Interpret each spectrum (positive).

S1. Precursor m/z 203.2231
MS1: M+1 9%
{"peaks": [[129.1388, 100.0, "C7H17N2+ (piece *CCCCNCCCN)"], [112.1122, 69.9], [203.2233, 22.9, "C10H27N4+ precursor"], [188.9987, 6.5], [84.0807, 6.1, "C5H10N+ (C5H17N3 lost)"], [84.9598, 5.8], [58.0653, 4.6, "C3H8N+ (C7H19N3 lost)"], [72.0810, 2.2, "C4H10N+ (C6H17N3 lost)"]]}
ID: Spermine, C10H26N4, [M+H]+, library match (level 2). SMILES NCCCNCCCCNCCCN. Compound class: Organonitrogen compounds. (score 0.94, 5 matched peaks). Elutes at 7.9 min. Energy setting: 32.

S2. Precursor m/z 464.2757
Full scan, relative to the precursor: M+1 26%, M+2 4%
{"peaks": [[464.2762, 100.0, "C24H38N3O6+ precursor"], [110.0715, 40.1, "C5H8N3+"], [418.2706, 26.4, "C23H36N3O4+ (CH2O2 lost)"], [156.0773, 10.5, "C6H10N3O2+"], [95.0605, 5.8, "C5H7N2+"], [400.2585, 4.3], [83.0607, 3.0, "C4H7N2+"], [131.0856, 3.0, "C10H11+"], [420.2910, 2.9], [112.0874, 2.7, "C5H10N3+"], [446.2639, 1.9], [419.2595, 1.3], [149.0963, 1.2], [145.1017, 1.0], [93.0447, 0.9], [119.0854, 0.9], [111.0556, 0.9], [133.1011, 0.8], [403.2608, 0.8]]}
ID: Likely formula C24H37N3O6 ([M+H]+, ion C24H38N3O6+). Class: Carboxylic acids and derivatives. Elutes at 7.9 min. Energy setting: 32.

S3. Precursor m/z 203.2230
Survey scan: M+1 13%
{"peaks": [[129.1387, 100.0, "C7H17N2+ (piece *CCCCNCCCN)"], [112.1122, 63.3], [203.2233, 19.5, "C10H27N4+ precursor"], [188.9988, 8.1], [84.9600, 8.0], [84.0809, 5.9, "C5H10N+ (C5H17N3 lost)"], [58.0654, 3.3, "C3H8N+ (C7H19N3 lost)"], [72.0807, 2.7, "C4H10N+ (C6H17N3 lost)"], [156.9629, 2.2], [170.9888, 2.0]]}
ID: [M+H]+ of Spermine (C10H26N4); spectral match. NCCCNCCCCNCCCN. Class: Organonitrogen compounds. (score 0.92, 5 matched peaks). Elutes at 7.9 min. Energy setting: 32.

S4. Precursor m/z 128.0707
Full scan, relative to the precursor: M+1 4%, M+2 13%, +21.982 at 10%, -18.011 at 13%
{"peaks": [[82.0652, 100.0, "C5H8N+ (CH2O2 lost)"], [115.0147, 94.5], [128.0696, 73.7, "C6H10NO2+ precursor"], [113.0189, 20.4], [100.0756, 20.3, "C5H10NO+ (CO lost)"], [57.0446, 9.2], [96.9369, 7.9], [86.0594, 6.9, "C4H8NO+ (C2H2O lost)"], [55.0541, 6.2, "C4H7+ (C2H3NO2 lost)"], [97.0034, 4.6], [110.0589, 4.6], [112.1115, 4.3], [70.0648, 4.2, "C4H8N+ (C2H2O2 lost)"], [84.0806, 3.9], [85.0840, 3.5], [95.0076, 3.3], [83.0848, 3.2], [51.9404, 3.0], [84.0442, 2.7]]}
ID: Ion formula C6H10NO2+; adduct and structure open. Class: Carboxylic acids and derivatives. Elutes at 7.9 min. Energy setting: 32.
Structure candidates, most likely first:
  2,3,4,5-tetrahydropyridine-2-carboxylic acid, O=C(O)C1CCCC=N1 as [M+H]+, p=0.12
  O=C(O)C1CCC(O)CN1 as [M+H-H2O]+, p=0.06
  Allysine, NC(CCCC=O)C(=O)O as [M+H-H2O]+, p=0.04
  other, p=0.78

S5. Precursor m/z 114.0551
{"peaks": [[114.0530, 100.0], [82.0290, 70.7, "C4H4NO+ (CH4O lost)"], [68.0501, 32.8, "C4H6N+ (CH2O2 lost)"], [79.0538, 31.7], [96.0806, 29.1], [69.0699, 27.2], [86.0712, 22.4], [86.0600, 15.8, "C4H8NO+ (CO lost)"], [55.0179, 12.5, "C3H3O+ (C2H5NO lost)"], [97.0645, 12.0], [68.0574, 9.0]]}
ID: Likely formula C5H7NO2 ([M+H]+, ion C5H8NO2+). Elutes at 8.0 min. Energy setting: 32.
Structure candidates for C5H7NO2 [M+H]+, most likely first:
  N-Methylsuccinimide, CN1C(=O)CCC1=O, p=0.12
  other, p=0.88

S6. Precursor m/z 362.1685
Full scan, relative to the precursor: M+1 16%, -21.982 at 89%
{"peaks": [[362.1687, 100.0, "C16H25N3NaO5+ precursor"], [138.0525, 14.2, "C5H9NNaO2+"], [265.1155, 13.4, "C11H18N2NaO4+ (C5H7NO lost)"], [247.1043, 2.9], [239.2704, 1.2], [338.3834, 1.1], [84.0812, 1.1, "C5H10N+"], [70.0646, 1.1, "C4H8N+"]]}
ID: Likely formula C16H25N3O5 ([M+Na]+, ion C16H25N3NaO5+). Elutes at 8.0 min. Energy setting: 32.
Structure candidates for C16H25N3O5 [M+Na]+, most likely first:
  CCC(C)C(NC(=O)C1CCC(=O)N1)C(=O)N1CCCC1C(=O)O, p=0.29
  CC(C)CC(NC(=O)C1CCC(=O)N1)C(=O)N1CCCC1C(=O)O, p=0.26
  other, p=0.45

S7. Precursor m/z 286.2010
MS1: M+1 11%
{"peaks": [[286.2023, 100.0, "C15H28NO4+ precursor"], [85.0285, 84.0, "C4H5O2+"], [227.1270, 22.9], [223.1123, 20.8], [125.0965, 8.4, "C8H13O+ (C7H15NO3 lost)"], [97.1015, 6.2, "C7H13+ (C8H15NO4 lost)"], [60.0813, 4.7, "C3H10N+"], [269.1155, 3.1], [144.1025, 2.6], [105.0339, 2.5], [220.8890, 2.3], [74.9433, 2.1], [224.2540, 2.1]]}
ID: acylcarnitine; CAR 8:1; C15H27NO4; [M+H]+. Elutes at 8.0 min. Energy setting: 32.

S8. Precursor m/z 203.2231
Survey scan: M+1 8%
{"peaks": [[129.1389, 100.0, "C7H17N2+ (piece *CCCCNCCCN)"], [112.1123, 66.4], [203.2233, 21.9, "C10H27N4+ precursor"], [188.9988, 7.1], [84.9599, 5.3], [84.0808, 4.7, "C5H10N+ (C5H17N3 lost)"], [58.0655, 3.0, "C3H8N+ (C7H19N3 lost)"], [72.0807, 2.7, "C4H10N+ (C6H17N3 lost)"], [170.9910, 2.3]]}
ID: Spermine, C10H26N4, [M+H]+, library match (level 2). SMILES NCCCNCCCCNCCCN. Class: Organonitrogen compounds. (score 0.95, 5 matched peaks). Elutes at 8.0 min. Energy setting: 32.

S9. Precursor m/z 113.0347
{"peaks": [[113.0351, 100.0, "C4H5N2O2+ precursor"], [70.0289, 19.6, "C3H4NO+ (HNCO lost)"], [96.0081, 14.8, "C4H2NO2+ (NH3 lost)"], [82.0290, 5.3], [69.0451, 4.5, "C3H5N2+ (CO2 lost)"], [67.0545, 3.8], [99.0041, 3.1], [95.0238, 2.9, "C4H3N2O+ (H2O lost)"], [68.0497, 2.2], [95.0491, 2.0], [84.0803, 1.7], [85.0751, 1.7], [96.0450, 1.6], [71.0494, 1.5], [71.0608, 1.5]]}
ID: Likely formula C4H4N2O2 ([M+H]+, ion C4H5N2O2+). Class: Diazines. Elutes at 8.0 min. Energy setting: 32.
Structure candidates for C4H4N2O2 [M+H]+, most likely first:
  Uracil, O=c1cc[nH]c(=O)[nH]1, p=0.48
  other, p=0.52

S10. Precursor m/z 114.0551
{"peaks": [[114.0529, 100.0], [82.0287, 70.9, "C4H4NO+ (CH4O lost)"], [68.0495, 39.3, "C4H6N+ (CH2O2 lost)"], [79.0542, 28.1], [86.0712, 26.7], [69.0699, 26.2], [96.0807, 24.0], [86.0598, 22.9, "C4H8NO+ (CO lost)"], [97.0645, 12.6], [96.0447, 11.0, "C5H6NO+ (H2O lost)"], [72.0446, 9.3, "C3H6NO+ (C2H2O lost)"], [110.0858, 7.7], [70.0656, 7.3, "C4H8N+ (CO2 lost)"], [97.0277, 6.5, "C5H5O2+ (NH3 lost)"], [90.8861, 6.4]]}
ID: Likely formula C5H7NO2 ([M+H]+, ion C5H8NO2+). Elutes at 8.0 min. Energy setting: 32.
Structure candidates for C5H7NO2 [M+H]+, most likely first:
  N-Methylsuccinimide, CN1C(=O)CCC1=O, p=0.12
  other, p=0.88

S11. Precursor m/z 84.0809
{"peaks": [[84.0808, 100.0, "C5H10N+ precursor"], [56.0498, 37.6, "C3H6N+ (C2H4 lost)"], [71.9520, 27.9], [56.9651, 9.2], [55.0548, 3.1, "C4H7+ (CH3N lost)"], [67.0547, 1.2], [53.0025, 1.2], [69.0578, 1.2]]}
ID: Ion formula C5H10N+; adduct and structure open. Elutes at 8.1 min. Energy setting: 32.
Structure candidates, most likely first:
  Prolinol, OCC1CCCN1 as [M+H-H2O]+, p=0.18
  piperidin-3-ol, OC1CCCNC1 as [M+H-H2O]+, p=0.10
  Tetrahydropyridine, C1=CNCCC1 as [M+H]+, p=0.05
  other, p=0.67

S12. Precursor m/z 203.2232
{"peaks": [[129.1387, 100.0, "C7H17N2+ (piece *CCCCNCCCN)"], [112.1121, 71.4], [203.2229, 23.1, "C10H27N4+ precursor"], [194.1542, 19.1], [72.0809, 7.4, "C4H10N+ (C6H17N3 lost)"], [188.9986, 7.2], [84.0807, 6.3, "C5H10N+ (C5H17N3 lost)"], [84.9600, 6.2], [137.1015, 6.1], [185.1506, 3.2], [58.0656, 2.8, "C3H8N+ (C7H19N3 lost)"], [170.9910, 2.4]]}
ID: Putatively Spermine (C10H26N4, [M+H]+): C(CCN)NCCCCNCCCN. Class: Organic nitrogen compounds / Organonitrogen compounds. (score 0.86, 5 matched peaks). Elutes at 8.1 min. Energy setting: 32.

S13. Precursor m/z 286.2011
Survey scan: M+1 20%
{"peaks": [[85.0285, 100.0, "C4H5O2+"], [286.2013, 82.7, "C15H28NO4+ precursor"], [227.1279, 20.9, "C12H19O4+ (C3H9N lost)"], [60.0811, 8.4, "C3H10N+"], [97.1012, 5.3, "C7H13+ (C8H15NO4 lost)"], [144.1019, 3.7], [125.0966, 3.4]]}
ID: Ion formula C15H28NO4+; adduct and structure open. Class: Fatty Acyls. Elutes at 8.1 min. Energy setting: 32.

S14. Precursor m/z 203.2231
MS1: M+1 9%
{"peaks": [[129.1388, 100.0, "C7H17N2+ (piece *CCCCNCCCN)"], [112.1122, 70.6], [203.2230, 22.8, "C10H27N4+ precursor"], [84.0809, 6.2, "C5H10N+ (C5H17N3 lost)"], [188.9981, 5.6], [84.9598, 4.1], [58.0654, 3.3, "C3H8N+ (C7H19N3 lost)"], [72.0810, 2.9, "C4H10N+ (C6H17N3 lost)"]]}
ID: Level 2: Spermine | C10H26N4 | [M+H]+ | NCCCNCCCCNCCCN No standard was run, so an isomer is possible. Compound class: Organic nitrogen compounds / Organonitrogen compounds. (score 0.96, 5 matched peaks). Elutes at 8.2 min. Energy setting: 32.

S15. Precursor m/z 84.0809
{"peaks": [[84.0808, 100.0, "C5H10N+ precursor"], [56.0498, 34.2, "C3H6N+ (C2H4 lost)"], [71.9520, 26.5], [56.9651, 9.1], [55.0546, 3.5, "C4H7+ (CH3N lost)"], [67.0547, 1.9, "C5H7+ (NH3 lost)"], [53.0021, 0.8]]}
ID: Ion formula C5H10N+; adduct and structure open. May be an in-source fragment. Elutes at 8.2 min. Energy setting: 32.

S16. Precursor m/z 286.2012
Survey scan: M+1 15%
{"peaks": [[85.0285, 100.0, "C4H5O2+"], [286.2013, 92.0, "C15H28NO4+ precursor"], [227.1279, 20.9, "C12H19O4+ (C3H9N lost)"], [60.0809, 7.8, "C3H10N+"], [97.1010, 4.8, "C7H13+ (C8H15NO4 lost)"], [144.1021, 4.3, "C7H14NO2+ (C8H14O2 lost)"], [125.0963, 3.1]]}
ID: Ion formula C15H28NO4+; adduct and structure open. Class: Fatty Acyls. Elutes at 8.2 min. Energy setting: 32.

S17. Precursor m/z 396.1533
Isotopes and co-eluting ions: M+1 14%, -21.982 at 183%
{"peaks": [[396.1538, 100.0, "C19H23N3NaO5+ precursor"], [299.0998, 21.0, "C14H16N2NaO4+ (C5H7NO lost)"], [138.0526, 10.5, "C5H9NNaO2+"], [281.0922, 4.3, "C16H13N2O3+ (C3H10NNaO2 lost)"]]}
ID: Likely formula C19H23N3O5 ([M+Na]+, ion C19H23N3NaO5+). Elutes at 8.3 min. Energy setting: 32.
Structure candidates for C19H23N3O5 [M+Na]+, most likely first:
  O=C1CCC(C(=O)NC(Cc2ccccc2)C(=O)N2CCCC2C(=O)O)N1, p=0.48
  CC(C)CC(C(=O)N1CCCC1C(=O)O)n1c(O)nc2ccccc2c1=O, p=0.05
  other, p=0.47

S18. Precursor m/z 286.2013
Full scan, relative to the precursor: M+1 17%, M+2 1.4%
{"peaks": [[85.0285, 100.0, "C4H5O2+"], [286.2011, 78.6, "C15H28NO4+ precursor"], [227.1275, 18.6, "C12H19O4+ (C3H9N lost)"], [125.0962, 9.9, "C8H13O+ (C7H15NO3 lost)"], [60.0811, 8.5, "C3H10N+"], [144.1026, 3.6], [97.1015, 2.4]]}
ID: Ion formula C15H28NO4+; adduct and structure open. Class: Fatty Acyls. Elutes at 8.3 min. Energy setting: 32.

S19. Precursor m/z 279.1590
{"peaks": [[149.0235, 100.0, "C8H5O3+ (C8H18O lost)"], [261.1486, 26.2, "C16H21O3+ (H2O lost)"], [208.8828, 19.4], [232.9281, 13.5], [264.8744, 12.9], [137.0590, 11.8, "C8H9O2+ (C8H14O2 lost)"], [136.0760, 9.8], [218.8665, 8.8], [190.8714, 8.4], [261.0897, 8.3], [73.0275, 6.6, "C3H5O2+"]]}
ID: Ion formula C16H23O4+; adduct and structure open. Class: Benzene and substituted derivatives. Elutes at 8.3 min. Energy setting: 32.
Structure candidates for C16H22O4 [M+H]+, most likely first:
  Octyl hydrogen phthalate, CCCCCCCCOC(=O)c1ccccc1C(=O)O, p=0.16
  Diisobutyl phthalate, CC(C)COC(=O)c1ccccc1C(=O)OCC(C)C, p=0.05
  Dibutyl phthalate, CCCCOC(=O)c1ccccc1C(=O)OCCCC, p=0.04
  other, p=0.75

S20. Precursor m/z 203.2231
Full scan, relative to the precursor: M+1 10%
{"peaks": [[129.1387, 100.0, "C7H17N2+ (piece *CCCCNCCCN)"], [112.1121, 68.4], [203.2228, 22.7, "C10H27N4+ precursor"], [84.9597, 6.7], [188.9980, 6.4], [84.0808, 5.4, "C5H10N+ (C5H17N3 lost)"], [72.0804, 3.0, "C4H10N+ (C6H17N3 lost)"], [58.0654, 2.9, "C3H8N+ (C7H19N3 lost)"], [170.9933, 2.2], [161.0108, 2.1]]}
ID: Level 2: Spermine | C10H26N4 | [M+H]+ | NCCCNCCCCNCCCN Isomers are not excluded. Class: Organic nitrogen compounds / Organonitrogen compounds. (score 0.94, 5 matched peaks). Elutes at 8.3 min. Energy setting: 32.

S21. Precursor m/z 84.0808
{"peaks": [[84.0808, 100.0, "C5H10N+ precursor"], [56.0498, 34.5, "C3H6N+ (C2H4 lost)"], [71.9519, 26.8], [56.9651, 8.6], [55.0545, 3.7, "C4H7+ (CH3N lost)"], [69.0572, 1.5], [53.0024, 1.3], [67.0545, 1.2], [82.0657, 0.9], [57.0694, 0.8]]}
ID: Ion formula C5H10N+; adduct and structure open. Elutes at 8.3 min. Energy setting: 32.
Structure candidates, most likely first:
  Prolinol, OCC1CCCN1 as [M+H-H2O]+, p=0.18
  piperidin-3-ol, OC1CCCNC1 as [M+H-H2O]+, p=0.10
  Tetrahydropyridine, C1=CNCCC1 as [M+H]+, p=0.05
  other, p=0.67

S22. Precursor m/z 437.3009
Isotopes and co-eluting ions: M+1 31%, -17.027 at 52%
{"peaks": [[437.3030, 100.0, "C24H41N2O5+ precursor"], [392.2787, 34.0, "C23H38NO4+ (CH3NO lost)"], [308.2210, 6.1], [84.0806, 3.1, "C5H10N+"], [86.0962, 1.8, "C5H12N+"], [110.0713, 1.7], [133.1010, 1.6, "C10H13+"], [131.0854, 1.4], [392.3959, 1.3], [194.1180, 1.1], [130.0865, 1.0], [393.3112, 1.0], [278.1752, 1.0], [112.1124, 0.9], [208.1338, 0.9], [176.1069, 0.9], [292.1991, 0.7]]}
ID: Ion formula C24H41N2O5+; adduct and structure open. Another ion of the same compound would help confirm this. Elutes at 8.4 min. Energy setting: 32.

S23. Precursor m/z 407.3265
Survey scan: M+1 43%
{"peaks": [[407.3268, 100.0, "C24H43N2O3+ precursor"], [336.2535, 44.3, "C20H34NO3+ (C4H9N lost)"], [390.3001, 19.8, "C24H40NO3+ (NH3 lost)"], [72.0809, 10.7, "C4H10N+"], [318.2418, 3.5], [222.1483, 2.2, "C13H20NO2+ (C11H23NO lost)"], [162.1280, 1.9, "C11H16N+"], [204.1385, 1.6], [276.1940, 1.2], [159.1173, 1.1]]}
ID: Ion formula C24H43N2O3+; adduct and structure open. Elutes at 8.4 min. Energy setting: 32.

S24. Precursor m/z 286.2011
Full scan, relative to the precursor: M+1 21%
{"peaks": [[85.0285, 100.0, "C4H5O2+"], [286.2010, 82.1, "C15H28NO4+ precursor"], [227.1269, 19.8], [60.0810, 6.8, "C3H10N+"], [97.1012, 4.5, "C7H13+ (C8H15NO4 lost)"], [144.1019, 2.9]]}
ID: Lipid: CAR 8:1 (C15H27NO4, [M+H]+). Elutes at 8.4 min. Energy setting: 32.

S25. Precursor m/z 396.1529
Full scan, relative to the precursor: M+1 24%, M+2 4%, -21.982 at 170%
{"peaks": [[396.1530, 100.0, "C19H23N3NaO5+ precursor"], [299.0999, 22.6, "C14H16N2NaO4+ (C5H7NO lost)"], [138.0527, 11.6, "C5H9NNaO2+"], [281.0890, 4.7, "C14H14N2NaO3+ (C5H9NO2 lost)"], [253.0939, 1.4], [99.0301, 0.9], [152.0310, 0.7], [267.1099, 0.5]]}
ID: Likely formula C19H23N3O5 ([M+Na]+, ion C19H23N3NaO5+). Elutes at 8.4 min. Energy setting: 32.
Structure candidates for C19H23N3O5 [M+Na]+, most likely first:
  O=C1CCC(C(=O)NC(Cc2ccccc2)C(=O)N2CCCC2C(=O)O)N1, p=0.48
  CC(C)CC(C(=O)N1CCCC1C(=O)O)n1c(O)nc2ccccc2c1=O, p=0.05
  other, p=0.47

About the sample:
Species: Homo sapiens
Mass spectrometer: Thermo Q Exactive HF-X Orbitrap
This injection: clinical group: low semen quality; material: seminal plasma; birth outcome: Not-live birth; seminal quality: LSQ; chromatography: Reversed phase; Acquity UPLC HSS T3 C18 (100 x 2.1mm, 1.8um)
Dataset: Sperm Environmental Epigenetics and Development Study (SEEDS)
